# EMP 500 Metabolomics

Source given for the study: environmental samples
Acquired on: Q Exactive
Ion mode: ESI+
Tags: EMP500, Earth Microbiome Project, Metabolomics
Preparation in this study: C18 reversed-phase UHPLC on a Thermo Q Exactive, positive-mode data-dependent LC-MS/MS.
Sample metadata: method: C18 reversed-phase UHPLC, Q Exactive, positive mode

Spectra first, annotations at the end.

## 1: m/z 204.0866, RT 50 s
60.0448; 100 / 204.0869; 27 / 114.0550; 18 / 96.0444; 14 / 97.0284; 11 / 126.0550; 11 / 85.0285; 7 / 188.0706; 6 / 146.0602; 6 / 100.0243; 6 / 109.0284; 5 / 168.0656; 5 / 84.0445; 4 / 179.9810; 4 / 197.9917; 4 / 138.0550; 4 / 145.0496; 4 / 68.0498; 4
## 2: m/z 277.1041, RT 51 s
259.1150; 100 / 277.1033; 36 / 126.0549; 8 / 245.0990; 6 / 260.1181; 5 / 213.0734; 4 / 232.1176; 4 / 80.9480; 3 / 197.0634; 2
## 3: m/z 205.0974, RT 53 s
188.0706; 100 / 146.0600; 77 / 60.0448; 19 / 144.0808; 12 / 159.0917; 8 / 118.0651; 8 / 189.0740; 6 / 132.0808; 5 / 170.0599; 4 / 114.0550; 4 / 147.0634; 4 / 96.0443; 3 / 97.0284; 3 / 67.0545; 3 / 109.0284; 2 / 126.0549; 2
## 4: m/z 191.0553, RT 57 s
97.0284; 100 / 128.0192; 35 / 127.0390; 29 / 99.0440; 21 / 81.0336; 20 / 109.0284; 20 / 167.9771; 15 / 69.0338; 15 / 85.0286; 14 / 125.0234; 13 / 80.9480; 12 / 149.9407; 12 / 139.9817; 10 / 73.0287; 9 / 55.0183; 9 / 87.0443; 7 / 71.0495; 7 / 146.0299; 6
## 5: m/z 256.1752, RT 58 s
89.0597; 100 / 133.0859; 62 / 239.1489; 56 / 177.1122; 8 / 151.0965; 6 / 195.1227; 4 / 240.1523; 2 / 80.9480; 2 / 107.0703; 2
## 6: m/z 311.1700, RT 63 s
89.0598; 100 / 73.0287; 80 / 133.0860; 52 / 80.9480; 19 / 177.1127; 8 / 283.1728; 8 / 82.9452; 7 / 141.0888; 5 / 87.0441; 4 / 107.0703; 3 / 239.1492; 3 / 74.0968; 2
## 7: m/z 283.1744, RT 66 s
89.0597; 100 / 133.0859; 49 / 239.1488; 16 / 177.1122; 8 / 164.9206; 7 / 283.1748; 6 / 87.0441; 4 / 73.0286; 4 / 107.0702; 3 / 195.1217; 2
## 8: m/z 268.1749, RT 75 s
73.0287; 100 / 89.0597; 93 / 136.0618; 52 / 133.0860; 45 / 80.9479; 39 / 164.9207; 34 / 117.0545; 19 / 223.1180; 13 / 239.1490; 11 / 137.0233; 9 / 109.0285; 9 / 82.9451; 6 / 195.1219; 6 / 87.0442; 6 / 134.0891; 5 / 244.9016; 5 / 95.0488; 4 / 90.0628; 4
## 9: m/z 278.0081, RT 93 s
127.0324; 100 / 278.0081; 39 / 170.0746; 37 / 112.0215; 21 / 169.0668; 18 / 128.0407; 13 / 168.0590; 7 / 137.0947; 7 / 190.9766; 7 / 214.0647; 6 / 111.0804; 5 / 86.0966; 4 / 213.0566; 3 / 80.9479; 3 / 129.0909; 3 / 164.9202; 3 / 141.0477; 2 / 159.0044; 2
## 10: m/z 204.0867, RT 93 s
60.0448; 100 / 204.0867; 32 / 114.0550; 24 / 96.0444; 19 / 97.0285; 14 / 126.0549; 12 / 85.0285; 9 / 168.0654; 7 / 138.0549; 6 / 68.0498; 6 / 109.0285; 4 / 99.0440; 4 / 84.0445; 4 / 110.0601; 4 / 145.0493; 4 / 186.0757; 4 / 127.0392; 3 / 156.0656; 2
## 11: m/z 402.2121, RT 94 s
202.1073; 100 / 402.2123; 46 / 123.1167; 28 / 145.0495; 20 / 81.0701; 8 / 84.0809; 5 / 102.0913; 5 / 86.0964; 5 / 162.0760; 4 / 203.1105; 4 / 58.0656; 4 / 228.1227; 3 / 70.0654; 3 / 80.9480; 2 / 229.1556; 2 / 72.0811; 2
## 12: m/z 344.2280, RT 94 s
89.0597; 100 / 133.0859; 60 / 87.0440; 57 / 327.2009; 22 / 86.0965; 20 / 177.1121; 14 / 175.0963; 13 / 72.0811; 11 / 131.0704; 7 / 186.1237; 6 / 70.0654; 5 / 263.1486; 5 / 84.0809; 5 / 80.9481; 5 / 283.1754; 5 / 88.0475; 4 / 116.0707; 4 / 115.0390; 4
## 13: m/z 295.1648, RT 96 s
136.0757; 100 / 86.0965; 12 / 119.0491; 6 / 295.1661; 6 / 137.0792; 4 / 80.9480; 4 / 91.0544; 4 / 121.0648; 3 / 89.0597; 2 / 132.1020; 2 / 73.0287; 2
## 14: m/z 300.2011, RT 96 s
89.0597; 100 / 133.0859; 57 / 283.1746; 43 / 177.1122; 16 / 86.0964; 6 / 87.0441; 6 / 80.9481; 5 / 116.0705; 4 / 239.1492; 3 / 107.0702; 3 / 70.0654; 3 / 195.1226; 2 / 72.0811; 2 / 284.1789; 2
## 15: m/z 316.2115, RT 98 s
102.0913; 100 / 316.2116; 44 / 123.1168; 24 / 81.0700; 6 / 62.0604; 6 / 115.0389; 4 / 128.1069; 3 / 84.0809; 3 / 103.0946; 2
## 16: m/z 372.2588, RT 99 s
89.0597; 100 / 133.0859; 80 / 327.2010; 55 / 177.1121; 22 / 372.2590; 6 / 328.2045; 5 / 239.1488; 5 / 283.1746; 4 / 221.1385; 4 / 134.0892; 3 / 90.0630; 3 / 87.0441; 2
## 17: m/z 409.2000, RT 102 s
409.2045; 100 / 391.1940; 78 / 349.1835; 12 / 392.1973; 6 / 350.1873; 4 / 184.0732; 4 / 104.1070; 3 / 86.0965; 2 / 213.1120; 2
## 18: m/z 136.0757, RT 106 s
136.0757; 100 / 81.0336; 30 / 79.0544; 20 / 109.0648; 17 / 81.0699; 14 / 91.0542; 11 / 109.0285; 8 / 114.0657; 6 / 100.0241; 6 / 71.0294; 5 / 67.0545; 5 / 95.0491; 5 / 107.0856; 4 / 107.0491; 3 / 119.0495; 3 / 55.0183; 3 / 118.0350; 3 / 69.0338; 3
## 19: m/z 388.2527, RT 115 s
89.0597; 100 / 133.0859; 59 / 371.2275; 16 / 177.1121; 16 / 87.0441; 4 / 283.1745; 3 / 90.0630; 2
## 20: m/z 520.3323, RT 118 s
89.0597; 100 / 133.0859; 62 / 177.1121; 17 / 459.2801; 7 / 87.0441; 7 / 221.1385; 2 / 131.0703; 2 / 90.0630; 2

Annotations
1 (204.0866): Ion formula C8H14NO5+; adduct and structure open.
Peak assignments: m/z 60.0448 C2H6NO+ loss of C6H8O4 | m/z 84.0445 C4H6NO+ loss of C4H8O4 | m/z 85.0285 C4H5O2+ loss of C4H9NO3 | m/z 96.0444 C5H6NO+ loss of C3H8O4 | m/z 97.0284 C5H5O2+ loss of C3H9NO3 | m/z 109.0284 C6H5O2+ loss of C2H9NO3 | m/z 114.0550 C5H8NO2+ loss of C3H6O3 | m/z 126.0550 C6H8NO2+ loss of C2H6O3 | m/z 168.0656 C8H10NO3+ loss of 2 H2O | m/z 204.0869 precursor
2 (277.1041): No confident match or formula.
3 (205.0974): [M+H]+ of Tryptophan (C11H12N2O2); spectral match. NC(Cc1c[nH]c2ccccc12)C(=O)O The isomer O=C(O)CNCc1c[nH]c2ccccc12 fits about as well. Belongs to Indoles and derivatives.
Peak assignments: m/z 118.0651 C8H8N+ loss of C3H5NO2 | m/z 132.0808 C9H10N+ loss of C2H3NO2 | m/z 144.0808 C10H10N+ loss of CH3NO2 | m/z 146.0600 C9H8NO+ loss of C2H5NO | m/z 159.0917 C10H11N2+ loss of CH2O2 | m/z 170.0599 C11H8NO+ loss of H2O + NH3 | m/z 188.0706 C11H10NO2+ loss of NH3
4 (191.0553): Ion formula C7H11O6+; adduct and structure open.
Peak assignments: m/z 55.0183 C3H3O+ loss of C4H8O5 | m/z 69.0338 C4H5O+ loss of C3H6O5 | m/z 71.0495 C4H7O+ loss of C3H4O5 | m/z 73.0287 C3H5O2+ loss of C4H6O4 | m/z 81.0336 C5H5O+ loss of C2H6O5 | m/z 85.0286 C4H5O2+ loss of C3H6O4 | m/z 87.0443 C4H7O2+ loss of C3H4O4 | m/z 97.0284 C5H5O2+ loss of C2H6O4 | m/z 99.0440 C5H7O2+ loss of C2H4O4 | m/z 109.0284 C6H5O2+ loss of CH6O4 | m/z 125.0234 C6H5O3+ loss of CH6O3 | m/z 127.0390 C6H7O3+ loss of CH2O2 + H2O
5 (256.1752): C10H22O6, seen as [M+NH4]+; assigned to pentaethylene glycol, OCCOCCOCCOCCOCCO. Likely class: Organooxygen compounds.
Chance of each structure for C10H22O6 [M+NH4]+: pentaethylene glycol, OCCOCCOCCOCCOCCO: 0.91 | something else: 0.09
Peak assignments: m/z 89.0597 C4H9O2+ (piece *CCOCCO) | m/z 151.0965 C6H15O4+ (piece *OCCOCCOCCO) | m/z 177.1122 C8H17O4+ (piece *CCOCCOCCOCCO) | m/z 239.1489 C10H23O6+ loss of NH3
6 (311.1700): C13H27O8+; most likely C13H26O8 as [M+H]+. No structure assigned. Likely class: Carboxylic acids and derivatives.
Chance of each structure for C13H26O8 [M+H]+: O=COCCOCCOCCOCCOCCOCCO: 0.58 | O=C(O)CCOCCOCCOCCOCCOCCO: 0.03 | something else: 0.39
Peak assignments: m/z 73.0287 C3H5O2+ | m/z 87.0441 C4H7O2+ | m/z 89.0598 C4H9O2+ | m/z 177.1127 C8H17O4+ loss of C5H10O4
7 (283.1744): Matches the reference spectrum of Hexaethylene glycol. Formula C12H26O7, ion [M+H]+, structure OCCOCCOCCOCCOCCOCCO. Belongs to Organooxygen compounds.
Peak assignments: m/z 87.0441 C4H7O2+ loss of C8H20O5 | m/z 89.0597 C4H9O2+ (piece *CCOCCO) | m/z 177.1122 C8H17O4+ (piece *CCOCCOCCOCCO) | m/z 239.1488 C10H23O6+ loss of C2H4O | m/z 283.1748 precursor
8 (268.1749): C11H26NO6+; most likely C11H22O6 as [M+NH4]+. No structure assigned.
Chance of each structure for C11H22O6 [M+NH4]+: CCOCCOCCOCCOCCOC=O (in silico): 0.10 | 3-[2-[2-[2-(2-hydroxyethoxy)ethoxy]ethoxy]ethoxy]propanal, O=CCCOCCOCCOCCOCCO: 0.09 | 2-[2-[2-[2-(oxiran-2-ylmethoxy)ethoxy]ethoxy]ethoxy]ethanol, OCCOCCOCCOCCOCC1CO1: 0.04 | something else: 0.77
Peak assignments: m/z 73.0287 C3H5O2+ loss of C8H21NO4 | m/z 87.0442 C4H7O2+ loss of C7H19NO4 | m/z 89.0597 C4H9O2+ loss of C7H17NO4 | m/z 95.0488 C6H7O+ loss of C5H19NO5 | m/z 109.0285 C6H5O2+ loss of C5H21NO4 | m/z 117.0545 C5H9O3+ loss of C6H17NO3 | m/z 195.1219 C8H19O5+ loss of C3H7NO | m/z 223.1180 C9H19O6+ loss of C2H7N | m/z 239.1490 C10H23O6+ loss of CH3N
9 (278.0081): No annotation.
10 (204.0867): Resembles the [M+H-H2O]+ spectrum of Glucosamine (NC1C(O)OC(CO)C(O)C1O, m/z 162.0761); the precursor differs by +C2H2O. That gives C8H14NO5+. The link is tentative.
Peak assignments: m/z 60.0448 C2H6NO+ loss of C6H8O4 | m/z 68.0498 C4H6N+ loss of C4H8O5 | m/z 84.0445 C4H6NO+ loss of C4H8O4 | m/z 85.0285 C4H5O2+ loss of C4H9NO3 | m/z 96.0444 C5H6NO+ loss of C3H8O4 | m/z 97.0285 C5H5O2+ loss of C3H9NO3 | m/z 99.0440 C5H7O2+ loss of C3H7NO3 | m/z 109.0285 C6H5O2+ loss of C2H9NO3 | m/z 110.0601 C6H8NO+ loss of C2H6O4 | m/z 114.0550 C5H8NO2+ loss of C3H6O3 | m/z 126.0549 C6H8NO2+ loss of C2H6O3 | m/z 127.0392 C6H7O3+ loss of C2H7NO2 | m/z 138.0549 C7H8NO2+ loss of CH6O3 | m/z 145.0493 C6H9O4+ loss of C2H5NO | m/z 156.0656 C7H10NO3+ loss of CH4O2 | m/z 168.0654 C8H10NO3+ loss of 2 H2O | m/z 186.0757 C8H12NO4+ loss of H2O | m/z 204.0867 precursor
11 (402.2121): C19H32NO8+; most likely C19H31NO8 as [M+H]+. No structure assigned. Likely class: Carboxylic acids and derivatives.
Chance of each structure for C19H31NO8 [M+H]+: CC1(C)CC(OC(=O)CCC(=O)O)CC(C)(C)N1CCOC(=O)CCC(=O)O (in silico): 0.22 | something else: 0.78
Peak assignments: m/z 81.0701 C6H9+ | m/z 84.0809 C5H10N+ | m/z 86.0964 C5H12N+ | m/z 102.0913 C5H12NO+ | m/z 123.1167 C9H15+ | m/z 145.0495 C6H9O4+ | m/z 162.0760 C6H12NO4+ | m/z 202.1073 C9H16NO4+ | m/z 402.2123 precursor
12 (344.2280): Ion formula C14H34NO8+; adduct and structure open. Likely class: Organooxygen compounds.
Peak assignments: m/z 87.0440 C4H7O2+ | m/z 89.0597 C4H9O2+ | m/z 131.0704 C6H11O3+ | m/z 175.0963 C8H15O4+ loss of C6H19NO4 | m/z 177.1121 C8H17O4+ loss of C6H17NO4 | m/z 263.1486 C12H23O6+ loss of C2H11NO2 | m/z 283.1754 C12H27O7+ loss of C2H7NO | m/z 327.2009 C14H31O8+ loss of NH3
13 (295.1648): [M+H]+ of C15H22N2O4: H-Tyr-Leu-OH, CC(C)CC(NC(=O)C(N)Cc1ccc(O)cc1)C(=O)O, or an isomer much like it. Likely class: Carboxylic acids and derivatives.
Chance of each structure for C15H22N2O4 [M+H]+: H-Tyr-Leu-OH, CC(C)CC(NC(=O)C(N)Cc1ccc(O)cc1)C(=O)O: 0.39 | H-Tyr-Ile-OH, CCC(C)C(NC(=O)C(N)Cc1ccc(O)cc1)C(=O)O: 0.09 | something else: 0.52
Peak assignments: m/z 86.0965 C5H12N+ | m/z 119.0491 C8H7O+ loss of C7H16N2O3 | m/z 136.0757 C8H10NO+ loss of C7H13NO3 | m/z 295.1661 precursor
14 (300.2011): C12H26O7, seen as [M+NH4]+; assigned to Hexaethylene glycol, OCCOCCOCCOCCOCCOCCO. Likely class: Organooxygen compounds.
Chance of each structure for C12H26O7 [M+NH4]+: Hexaethylene glycol, OCCOCCOCCOCCOCCOCCO: 0.93 | something else: 0.07
Peak assignments: m/z 87.0441 C4H7O2+ | m/z 89.0597 C4H9O2+ (piece *CCOCCO) | m/z 283.1746 C12H27O7+ loss of NH3
15 (316.2115): C16H30NO5+; most likely C16H29NO5 as [M+H]+. No structure assigned. Likely class: Fatty Acyls.
Chance of each structure for C16H29NO5 [M+H]+: COC(=O)CCC(=O)OCCN1C(C)(C)CC(O)CC1(C)C: 0.11 | CC1(C)CC(OC(=O)CCCC(=O)O)CC(C)(C)N1CCO (in silico): 0.03 | COC(=O)CCC(=O)OC1CC(C)(C)N(CCO)C(C)(C)C1 (in silico): 0.03 | something else: 0.83
Peak assignments: m/z 62.0604 C2H8NO+ | m/z 81.0700 C6H9+ | m/z 102.0913 C5H12NO+ | m/z 123.1168 C9H15+ loss of C7H15NO5 | m/z 316.2116 precursor
16 (372.2588): C16H38NO8+; most likely C16H34O8 as [M+NH4]+. No structure assigned. Likely class: Organooxygen compounds.
Chance of each structure for C16H34O8 [M+NH4]+: CCOCCOCCOCCOCCOCCOCCOCCO: 0.20 | something else: 0.80
Peak assignments: m/z 89.0597 C4H9O2+ | m/z 177.1121 C8H17O4+ loss of C8H21NO4 | m/z 239.1488 C10H23O6+ loss of C6H15NO2 | m/z 283.1746 C12H27O7+ loss of C4H11NO | m/z 327.2010 C14H31O8+ loss of C2H7N | m/z 372.2590 precursor
17 (409.2000): Not annotated.
18 (136.0757): Ion formula C8H10NO+; adduct and structure open.
Peak assignments: m/z 55.0183 C3H3O+ loss of C5H7N | m/z 67.0545 C5H7+ loss of C3H3NO | m/z 69.0338 C4H5O+ loss of C4H5N | m/z 79.0544 C6H7+ loss of C2H3NO | m/z 81.0336 C5H5O+ loss of C3H5N | m/z 81.0699 C6H9+ loss of C2HNO | m/z 91.0542 C7H7+ loss of CH3NO | m/z 95.0491 C6H7O+ loss of C2H3N | m/z 107.0491 C7H7O+ loss of CH3N | m/z 109.0648 C7H9O+ loss of HCN | m/z 119.0495 C8H7O+ loss of NH3 | m/z 136.0757 precursor
19 (388.2527): C16H34O9, seen as [M+NH4]+; assigned to Octaethylene glycol, OCCOCCOCCOCCOCCOCCOCCOCCO. Likely class: Organooxygen compounds.
Chance of each structure for C16H34O9 [M+NH4]+: Octaethylene glycol, OCCOCCOCCOCCOCCOCCOCCOCCO: 0.90 | something else: 0.10
Peak assignments: m/z 87.0441 C4H7O2+ | m/z 89.0597 C4H9O2+ (piece *CCOCCO) | m/z 177.1121 C8H17O4+ (piece *CCOCCOCCOCCO) | m/z 371.2275 C16H35O9+ loss of NH3
20 (520.3323): Neutral formula C22H46O12 ([M+NH4]+); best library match undecaethylene glycol, SMILES OCCOCCOCCOCCOCCOCCOCCOCCOCCOCCOCCO. A positional isomer or stereoisomer could give the same spectrum. Compound class: Organic oxygen compounds / Organooxygen compounds.
Peak assignments: m/z 87.0441 C4H7O2+ | m/z 89.0597 C4H9O2+ (piece *CCOCCO) | m/z 131.0703 C6H11O3+ | m/z 177.1121 C8H17O4+ (piece *CCOCCOCCOCCO) | m/z 221.1385 C10H21O5+ (piece *CCOCCOCCOCCOCCO)
